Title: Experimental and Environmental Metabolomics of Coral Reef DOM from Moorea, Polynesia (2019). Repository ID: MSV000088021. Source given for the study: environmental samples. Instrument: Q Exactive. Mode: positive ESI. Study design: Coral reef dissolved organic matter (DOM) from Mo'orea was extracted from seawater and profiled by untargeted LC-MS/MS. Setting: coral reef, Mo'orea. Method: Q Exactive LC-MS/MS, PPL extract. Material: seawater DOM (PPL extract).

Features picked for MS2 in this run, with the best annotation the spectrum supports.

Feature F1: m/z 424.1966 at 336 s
389.1602:100[C21H25O7+ (loss of H2O + NH3)] 406.2181:94 407.1711:73[C21H27O8+ (loss of NH3)] 343.1545:58[C20H23O5+ (loss of CH7NO3)] 371.1490:49[C21H23O6+ (loss of 2 H2O + NH3)] 361.1653:45[C20H25O6+ (loss of CH5NO2)] 317.1750:42[C19H25O4+ (loss of C2H5NO4)] 315.1595:36[C19H23O4+ (loss of C2H7NO4)] 325.1436:35[C20H21O4+ (loss of CH9NO4)] 299.1647:32[C19H23O3+ (loss of C2H7NO5)] 297.1488:30[C19H21O3+ (loss of C2H9NO5)] 152.0708:24[C8H10NO2+] 329.1388:23[C19H21O5+ (loss of C2H9NO3)] 281.1541:22[C19H21O2+ (loss of C2H9NO6)] 371.1873:22 253.1592:22[C18H21O+ (loss of C3H9NO7)] 283.1332:21[C18H19O3+ (loss of C3H11NO5)] 301.1436:21[C18H21O4+ (loss of C3H9NO4)]
Annotation: The ion is C21H30NO8+. Confidence 0.98.

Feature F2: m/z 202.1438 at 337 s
170.1176:100[C9H16NO2+ (loss of CH4O)] 125.0961:53[C8H13O+ (loss of C2H7NO2)] 97.1012:38[C7H13+ (loss of C3H7NO3)] 107.0855:33[C8H11+ (loss of C2H9NO3)] 135.0804:25[C9H11O+ (loss of CH9NO2)] 153.0910:21[C9H13O2+ (loss of CH7NO)] 142.1227:16[C8H16NO+ (loss of C2H4O2)] 152.1070:12[C9H14NO+ (loss of CH6O2)] 83.0857:12[C6H11+ (loss of C4H9NO3)] 124.1121:10[C8H14N+ (loss of C2H6O3)] 79.0544:8[C6H7+ (loss of C4H13NO3)] 93.0699:5[C7H9+ (loss of C3H11NO3)] 171.1016:4[C9H15O3+ (loss of CH5N)] 81.0700:3
Annotation: The ion is C10H20NO3+. Confidence 1.00.

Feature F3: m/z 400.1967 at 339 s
365.1591:100[C19H25O7+ (loss of H2O + NH3)] 347.1484:71[C19H23O6+ (loss of 2 H2O + NH3)] 319.1539:60[C18H23O5+ (loss of CH7NO3)] 301.1430:52[C18H21O4+ (loss of CH9NO4)] 383.1697:43[C19H27O8+ (loss of NH3)] 305.1379:34[C17H21O5+ (loss of C2H9NO3)] 337.1644:32[C18H25O6+ (loss of CH5NO2)] 365.1216:31 329.1380:31[C19H21O5+ (loss of H9NO3)] 347.1861:28 287.1277:28[C17H19O4+ (loss of C2H11NO4)] 337.1274:27[C17H21O7+ (loss of C2H9NO)] 259.1328:27[C16H19O3+ (loss of C3H11NO5)] 273.1480:24[C17H21O3+ (loss of C2H9NO5)] 383.1314:22 319.1174:21[C17H19O6+ (loss of C2H11NO2)] 241.1227:21[C16H17O2+ (loss of C3H13NO6)] 245.1171:21
Annotation: C19H30NO8+; most likely C19H26O8 as [M+NH4]+. No structure assigned. Confidence 0.97.

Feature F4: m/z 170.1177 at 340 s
97.1013:100[C7H13+ (loss of C2H3NO2)] 125.0962:92[C8H13O+ (loss of CH3NO)] 107.0856:92[C8H11+ (loss of CH5NO2)] 170.1178:62[C9H16NO2+ (precursor)] 83.0858:61[C6H11+ (loss of C3H5NO2)] 124.1123:48[C8H14N+ (loss of CH2O2)] 135.0806:42[C9H11O+ (loss of H2O + NH3)] 79.0545:42[C6H7+ (loss of C3H9NO2)] 142.1229:35[C8H16NO+ (loss of CO)] 93.0700:19[C7H9+ (loss of C2H7NO2)] 153.0912:18[C9H13O2+ (loss of NH3)] 81.0702:15[C6H9+ (loss of C3H7NO2)] 100.1122:13[C6H14N+ (loss of C3H2O2)] 152.1068:13[C9H14NO+ (loss of H2O)] 86.0602:13[C4H8NO+ (loss of C5H8O)] 109.1013:10[C8H13+ (loss of CH3NO2)] 100.0758:6[C5H10NO+ (loss of C4H6O)] 111.0806:5[C7H11O+ (loss of C2H5NO)]
Annotation: The ion is C9H16NO2+. May be an in-source fragment. Confidence 1.00.

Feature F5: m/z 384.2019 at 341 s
349.1653:100[C19H25O6+ (loss of H2O + NH3)] 349.1279:81 331.1546:72[C19H23O5+ (loss of 2 H2O + NH3)] 367.1766:68[C19H27O7+ (loss of NH3)] 303.1596:64[C18H23O4+ (loss of CH7NO3)] 367.1383:62 321.1336:47[C17H21O6+ (loss of C2H9NO)] 303.1231:45[C17H19O5+ (loss of C2H11NO2)] 285.1489:38[C18H21O3+ (loss of CH9NO4)] 321.1701:36[C18H25O5+ (loss of CH5NO2)] 331.1175:32 275.1281:30[C16H19O4+ (loss of C3H11NO3)] 243.1384:27[C16H19O2+ (loss of C3H11NO5)] 257.1540:27[C17H21O2+ (loss of C2H9NO5)] 313.1437:27[C19H21O4+ (loss of H9NO3)] 289.1438:25[C17H21O4+ (loss of C2H9NO3)] 257.1176:24[C16H17O3+ (loss of C3H13NO4)] 271.1333:23[C17H19O3+ (loss of C2H11NO4)]
Annotation: C19H30NO7+; most likely C19H26O7 as [M+NH4]+. No structure assigned. Confidence 0.97.

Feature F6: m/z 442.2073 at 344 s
407.1707:100[C21H27O8+ (loss of H2O + NH3)] 389.1598:80[C21H25O7+ (loss of 2 H2O + NH3)] 361.1654:71[C20H25O6+ (loss of CH7NO3)] 343.1544:59[C20H23O5+ (loss of CH9NO4)] 347.1497:46[C19H23O6+ (loss of C2H9NO3)] 329.1387:44[C19H21O5+ (loss of C2H11NO4)] 425.1879:43 407.1313:39 379.1765:38[C20H27O7+ (loss of CH5NO2)] 301.1440:38[C18H21O4+ (loss of C3H11NO5)] 371.1488:37[C21H23O6+ (loss of H9NO3)] 315.1597:35[C19H23O4+ (loss of C2H9NO5)] 361.1275:34[C19H21O7+ (loss of C2H11NO2)] 375.1447:33[C20H23O7+ (loss of CH9NO2)] 393.1559:30[C20H25O8+ (loss of CH7NO)] 379.1379:29[C19H23O8+ (loss of C2H9NO)] 283.1330:28[C18H19O3+ (loss of C3H13NO6)] 365.1606:27[C19H25O7+ (loss of C2H7NO2)]
Annotation: C21H32NO9+; most likely C21H28O9 as [M+NH4]+. No structure assigned. Confidence 0.99.

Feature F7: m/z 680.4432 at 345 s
89.0599:100[C4H9O2+] 133.0861:85[C6H13O3+] 177.1124:19[C8H17O4+] 99.0806:18[C6H11O+] 87.0443:17[C4H7O2+] 143.1069:11[C8H15O2+] 81.0702:8[C6H9+] 231.1595:8[C12H23O4+] 187.1333:6[C10H19O3+] 663.4169:6[C30H63O15+ (loss of NH3)] 131.0704:5[C6H11O3+] 113.0962:5[C7H13O+] 195.1229:4[C8H19O5+] 239.1492:4[C10H23O6+] 99.0442:4 151.0965:3
Annotation: C30H66NO15+; most likely C30H62O15 as [M+NH4]+. No structure assigned. Class: Organooxygen compounds. Confidence 0.98.
Chance of each structure for C30H62O15 [M+NH4]+: 0.10 CCC(COCCOCCOCCOCCO)(COCCOCCOCCOCCO)COCCOCCOCCOCCO (in silico); 0.04 OCCOCCOCCOCCOCCOCCOCCCCOCCOCCOCCOCCOCCOCCOCCO; 0.86 not listed

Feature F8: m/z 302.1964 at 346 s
267.1593:100[C15H23O4+ (loss of H2O + NH3)] 221.1538:57[C14H21O2+ (loss of CH7NO3)] 249.1488:57[C15H21O3+ (loss of 2 H2O + NH3)] 203.1433:44[C14H19O+ (loss of CH9NO4)] 165.0912:27[C10H13O2+ (loss of C5H15NO3)] 231.1382:18[C15H19O2+ (loss of H9NO3)] 211.0966:16 267.1238:15 175.1483:14[C13H19+ (loss of C2H9NO5)] 285.1698:13[C15H25O5+ (loss of NH3)] 139.0755:12[C8H11O2+ (loss of C7H17NO3)] 195.1380:10[C12H19O2+ (loss of C3H9NO3)] 285.1335:10 135.0806:9[C9H11O+ (loss of C6H17NO4)] 239.1278:9[C13H19O4+ (loss of C2H9NO)] 221.1205:9 107.0856:9[C8H11+ (loss of C7H17NO5)] 193.0861:8
Annotation: C15H28NO5+; most likely C15H24O5 as [M+NH4]+. No structure assigned. Confidence 0.95.

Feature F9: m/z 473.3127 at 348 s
473.3131:100[C26H41N4O4+ (precursor)] 455.3023:56[C26H39N4O3+ (loss of H2O)] 100.1122:31[C6H14N+] 346.2495:23[C20H32N3O2+ (loss of C6H9NO2)] 230.1179:19[C14H16NO2+] 247.1446:16[C14H19N2O2+] 210.1492:12[C12H20NO2+] 133.0286:10[C8H5O2+] 229.1343:9[C14H17N2O+] 356.1971:8[C20H26N3O3+ (loss of C6H15NO)] 329.2226:7[C20H29N2O2+ (loss of C6H12N2O2)] 209.1653:6[C12H21N2O+] 246.1604:5[C14H20N3O+] 182.1542:4[C11H20NO+] 248.1285:4[C14H18NO3+] 355.2137:3[C20H27N4O2+ (loss of C6H14O2)] 130.0289:3 83.0857:3[C6H11+]
Annotation: C26H41N4O4+; most likely C26H40N4O4 as [M+H]+. No structure assigned. Confidence 0.98.

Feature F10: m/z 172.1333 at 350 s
109.1012:100[C8H13+ (loss of CH5NO2)] 155.1067:18[C9H15O2+ (loss of NH3)] 119.0855:8[C9H11+ (loss of 2 H2O + NH3)] 95.0855:7[C7H11+ (loss of C2H7NO2)] 137.0961:6[C9H13O+ (loss of H2O + NH3)] 81.0700:5[C6H9+ (loss of C3H9NO2)] 83.0856:5[C6H11+ (loss of C3H7NO2)] 111.0804:4 91.0542:3
Annotation: C9H18NO2+; most likely C9H14O2 as [M+NH4]+. No structure assigned. Confidence 0.83.

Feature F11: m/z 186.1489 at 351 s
186.1489:100[C10H20NO2+ (precursor)] 137.0961:95[C9H13O+ (loss of CH7NO)] 109.1012:88[C8H13+ (loss of C2H7NO2)] 95.0856:84[C7H11+ (loss of C3H9NO2)] 119.0856:57[C9H11+ (loss of CH9NO2)] 154.1227:35[C9H16NO+ (loss of CH4O)] 91.0543:27[C7H7+ (loss of C3H13NO2)] 93.0700:26[C7H9+ (loss of C3H11NO2)] 134.0965:16 136.1122:10[C9H14N+ (loss of CH6O2)] 112.1121:7[C7H14N+ (loss of C3H6O2)] 81.0701:7[C6H9+ (loss of C4H11NO2)] 100.0757:5 79.0544:5[C6H7+ (loss of C4H13NO2)] 95.0492:4 83.0857:3[C6H11+ (loss of C4H9NO2)] 124.1121:3[C8H14N+ (loss of C2H6O2)] 104.0343:3
Annotation: Level 3: related to the [M+H]+ ion of gabapentin, NCC1(CC(=O)O)CCCCC1, with +CH2 (+14.0157 Da). Formula C10H19NO2, [M+H]+. The link is tentative.

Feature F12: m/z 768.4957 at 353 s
89.0599:100[C4H9O2+] 133.0861:70[C6H13O3+] 87.0442:20[C4H7O2+] 177.1123:18[C8H17O4+] 99.0806:17[C6H11O+] 143.1069:8[C8H15O2+] 81.0701:8[C6H9+] 131.0704:5[C6H11O3+] 187.1330:5[C10H19O3+] 751.4700:5[C34H71O17+ (loss of NH3)] 113.0962:4 221.1384:3 175.0971:3
Annotation: C34H74NO17+; most likely C34H70O17 as [M+NH4]+. No structure assigned. Confidence 0.92.
Chance of each structure for C34H70O17 [M+NH4]+: 0.07 CCC(CO)(COCCOCCOCCOCCOCCOCCOCCO)COCCOCCOCCOCCOCCOCCOCCO (in silico); 0.04 CCC(COCCOCCOCCOCCO)(COCCOCCOCCOCCOCCO)COCCOCCOCCOCCOCCO (in silico); 0.89 not listed

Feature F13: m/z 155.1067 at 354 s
109.1013:100[C8H13+ (loss of CH2O2)] 81.0701:46[C6H9+ (loss of C3H6O2)] 95.0856:24[C7H11+ (loss of C2H4O2)] 83.0857:17[C6H11+ (loss of C3H4O2)] 91.0544:13[C7H7+ (loss of C2H8O2)] 155.1069:9[C9H15O2+ (precursor)] 137.0962:9[C9H13O+ (loss of H2O)] 111.0806:9[C7H11O+ (loss of C2H4O)] 93.0700:8[C7H9+ (loss of C2H6O2)] 85.0650:8[C5H9O+ (loss of C4H6O)] 95.0492:7[C6H7O+ (loss of C3H8O)] 107.0857:7[C8H11+ (loss of CH4O2)] 97.0650:7[C6H9O+ (loss of C3H6O)] 99.0442:7[C5H7O2+ (loss of C4H8)] 109.0649:6[C7H9O+ (loss of C2H6O)] 119.0857:5[C9H11+ (loss of 2 H2O)] 79.0545:5[C6H7+ (loss of C3H8O2)] 96.0889:4
Annotation: The ion is C9H15O2+. Confidence 1.00.

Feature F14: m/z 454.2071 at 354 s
419.1710:100[C22H27O8+ (loss of H2O + NH3)] 401.1594:62[C22H25O7+ (loss of 2 H2O + NH3)] 373.1649:61[C21H25O6+ (loss of CH7NO3)] 437.1855:54 391.1756:41[C21H27O7+ (loss of CH5NO2)] 355.1543:41[C21H23O5+ (loss of CH9NO4)] 313.1439:30[C19H21O4+ (loss of C3H11NO5)] 359.1496:30[C20H23O6+ (loss of C2H9NO3)] 327.1597:30[C20H23O4+ (loss of C2H9NO5)] 401.1984:28 355.1916:28 377.1607:25[C20H25O7+ (loss of C2H7NO2)] 341.1386:25[C20H21O5+ (loss of C2H11NO4)] 383.1484:24[C22H23O6+ (loss of H9NO3)] 295.1329:23[C19H19O3+ (loss of C3H13NO6)] 309.1487:23[C20H21O3+ (loss of C2H11NO6)] 331.1544:23[C19H23O5+ (loss of C3H9NO4)] 210.1499:22[C12H20NO2+]
Annotation: The ion is C22H32NO9+. Confidence 0.99.

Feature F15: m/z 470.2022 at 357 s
114.0915:100 435.1592:79 210.1490:56[C12H20NO2+] 389.1597:51[C21H25O7+ (loss of CH7NO3)] 417.1535:43[C22H25O8+ (loss of 2 H2O + NH3)] 417.1929:41 453.1722:36 407.1699:35[C21H27O8+ (loss of CH5NO2)] 371.1866:34 371.1485:34[C21H23O6+ (loss of CH9NO4)] 100.1121:31 343.1544:28[C20H23O5+ (loss of C2H9NO5)] 375.1442:28[C20H23O7+ (loss of C2H9NO3)] 399.1841:27 421.1465:27 403.1343:25 357.1332:23[C20H21O6+ (loss of C2H11NO4)] 209.1653:22
Annotation: The ion is C22H32NO10+. Confidence 1.00.

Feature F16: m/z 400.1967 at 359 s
365.1586:100[C19H25O7+ (loss of H2O + NH3)] 365.1968:89 347.1859:77 319.1905:74 347.1483:66[C19H23O6+ (loss of 2 H2O + NH3)] 319.1540:63[C18H23O5+ (loss of CH7NO3)] 383.1698:59[C19H27O8+ (loss of NH3)] 301.1433:54[C18H21O4+ (loss of CH9NO4)] 301.1799:54 329.1749:48 337.1645:46[C18H25O6+ (loss of CH5NO2)] 305.1385:39[C17H21O5+ (loss of C2H9NO3)] 287.1279:36[C17H19O4+ (loss of C2H11NO4)] 273.1485:33[C17H21O3+ (loss of C2H9NO5)] 283.1695:31 351.1441:31[C18H23O7+ (loss of CH7NO)] 259.1330:29[C16H19O3+ (loss of C3H11NO5)] 89.0598:29[C4H9O2+]
Annotation: C19H30NO8+; most likely C19H26O8 as [M+NH4]+. No structure assigned. Confidence 0.98.

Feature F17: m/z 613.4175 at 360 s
210.1490:100[C12H20NO2+] 613.4179:38[C31H57N4O8+ (precursor)] 182.1541:22[C11H20NO+] 100.1121:20[C6H14N+] 337.2125:20[C18H29N2O4+] 228.1597:17[C12H22NO3+] 595.4069:17[C31H55N4O7+ (loss of H2O)] 209.1651:13[C12H21N2O+] 242.1752:11[C13H24NO3+] 369.2388:11[C19H33N2O5+] 128.0707:11[C6H10NO2+] 355.2230:7[C18H31N2O5+] 259.2018:7[C13H27N2O3+] 227.1755:7[C12H23N2O2+] 336.2285:6[C18H30N3O3+] 111.0441:6[C6H7O2+] 140.0707:5[C7H10NO2+] 581.3911:5[C30H53N4O7+ (loss of CH4O)]
Annotation: C31H57N4O8+; most likely C31H56N4O8 as [M+H]+. No structure assigned. Confidence 0.91.

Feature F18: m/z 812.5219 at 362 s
89.0598:100[C4H9O2+] 133.0860:79[C6H13O3+] 177.1122:20[C8H17O4+] 87.0442:19[C4H7O2+] 99.0805:13[C6H11O+] 143.1069:6[C8H15O2+] 131.0704:6[C6H11O3+] 81.0701:6[C6H9+] 113.0961:5[C7H13O+] 239.1491:4[C10H23O6+] 231.1591:4
Annotation: C36H78NO18+; most likely C36H74O18 as [M+NH4]+. No structure assigned. Confidence 0.91.
Chance of each structure for C36H74O18 [M+NH4]+: 0.30 CCC(COCCOCCOCCOCCOCCO)(COCCOCCOCCOCCOCCO)COCCOCCOCCOCCOCCO; 0.05 CCC(COCCOCCOCCOCCO)(COCCOCCOCCOCCO)COCCOCCOCCOCCOCCOCCOCCO (in silico); 0.04 CCC(CO)(COCCOCCOCCOCCOCCOCCOCCO)COCCOCCOCCOCCOCCOCCOCCOCCO (in silico); 0.61 not listed

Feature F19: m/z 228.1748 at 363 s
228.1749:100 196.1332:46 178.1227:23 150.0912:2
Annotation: Unassigned.

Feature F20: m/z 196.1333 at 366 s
178.1227:100[C11H16NO+ (loss of H2O)] 196.1333:95[C11H18NO2+ (precursor)] 150.0914:11[C9H12NO+ (loss of C2H6O)] 164.1071:7[C10H14NO+ (loss of CH4O)] 150.1277:3
Annotation: The ion is C11H18NO2+. Confidence 1.00.
